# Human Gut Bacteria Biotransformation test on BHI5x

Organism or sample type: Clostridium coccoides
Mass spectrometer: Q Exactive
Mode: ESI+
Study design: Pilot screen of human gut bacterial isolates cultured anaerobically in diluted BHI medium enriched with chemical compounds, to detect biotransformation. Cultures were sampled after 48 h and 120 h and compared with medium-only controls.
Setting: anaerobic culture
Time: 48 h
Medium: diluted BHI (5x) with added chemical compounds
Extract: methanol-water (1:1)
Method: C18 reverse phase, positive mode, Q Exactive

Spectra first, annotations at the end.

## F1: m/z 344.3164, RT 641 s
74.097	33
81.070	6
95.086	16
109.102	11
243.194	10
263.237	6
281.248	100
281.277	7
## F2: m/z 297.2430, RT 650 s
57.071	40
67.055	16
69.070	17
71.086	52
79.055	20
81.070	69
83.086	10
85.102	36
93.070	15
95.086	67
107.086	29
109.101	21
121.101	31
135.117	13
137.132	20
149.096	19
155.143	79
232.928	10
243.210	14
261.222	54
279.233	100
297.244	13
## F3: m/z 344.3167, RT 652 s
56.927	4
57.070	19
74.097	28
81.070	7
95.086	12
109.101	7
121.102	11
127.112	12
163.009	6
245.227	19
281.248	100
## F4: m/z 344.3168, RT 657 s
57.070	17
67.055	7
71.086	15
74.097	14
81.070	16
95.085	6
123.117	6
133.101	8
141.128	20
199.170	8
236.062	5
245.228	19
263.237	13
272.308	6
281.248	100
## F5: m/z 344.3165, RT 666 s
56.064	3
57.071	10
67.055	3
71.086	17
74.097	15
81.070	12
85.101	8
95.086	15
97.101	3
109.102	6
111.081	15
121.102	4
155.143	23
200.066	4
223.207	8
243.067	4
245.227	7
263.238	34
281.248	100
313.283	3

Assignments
F1 (344.3164): Composition C20H42NO3+; not identified further. Likely class: Fatty Acyls.
Assigned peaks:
81.070 C6H9+
95.086 C7H11+
109.102 C8H13+
263.237 C18H31O+ (C2H11NO2 lost)
281.248 C18H33O2+ (C2H9NO lost)
F2 (297.2430): Composition C18H33O3+; not identified further. (p = 1.00).
Assigned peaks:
57.071 C4H9+
67.055 C5H7+
69.070 C5H9+
71.086 C5H11+
79.055 C6H7+
81.070 C6H9+
83.086 C6H11+
85.102 C6H13+
93.070 C7H9+
95.086 C7H11+
107.086 C8H11+
109.101 C8H13+
121.101 C9H13+
135.117 C10H15+
137.132 C10H17+
149.096 C10H13O+
155.143 C10H19O+
243.210 C18H27+ (3 H2O lost)
261.222 C18H29O+ (2 H2O lost)
279.233 C18H31O2+ (H2O lost)
297.244 precursor
F3 (344.3167): Composition C20H42NO3+; not identified further. (p = 1.00).
Assigned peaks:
57.070 C4H9+
81.070 C6H9+
95.086 C7H11+
109.101 C8H13+
121.102 C9H13+
127.112 C8H15O+
245.227 C18H29+ (C2H13NO3 lost)
281.248 C18H33O2+ (C2H9NO lost)
F4 (344.3168): C20H42NO3+; most likely C20H38O3 as [M+NH4]+. No structure assigned. (p = 0.92).
Assigned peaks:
57.070 C4H9+
67.055 C5H7+
71.086 C5H11+
81.070 C6H9+
95.085 C7H11+
123.117 C9H15+
133.101 C10H13+
141.128 C9H17O+
199.170 C12H23O2+
245.228 C18H29+ (C2H13NO3 lost)
263.237 C18H31O+ (C2H11NO2 lost)
281.248 C18H33O2+ (C2H9NO lost)
F5 (344.3165): C20H42NO3+; most likely C20H38O3 as [M+NH4]+. No structure assigned.
Assigned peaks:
57.071 C4H9+
71.086 C5H11+
81.070 C6H9+
85.101 C6H13+
95.086 C7H11+
109.102 C8H13+
111.081 C7H11O+
121.102 C9H13+
155.143 C10H19O+
245.227 C18H29+ (C2H13NO3 lost)
263.238 C18H31O+ (C2H11NO2 lost)
281.248 C18H33O2+ (C2H9NO lost)
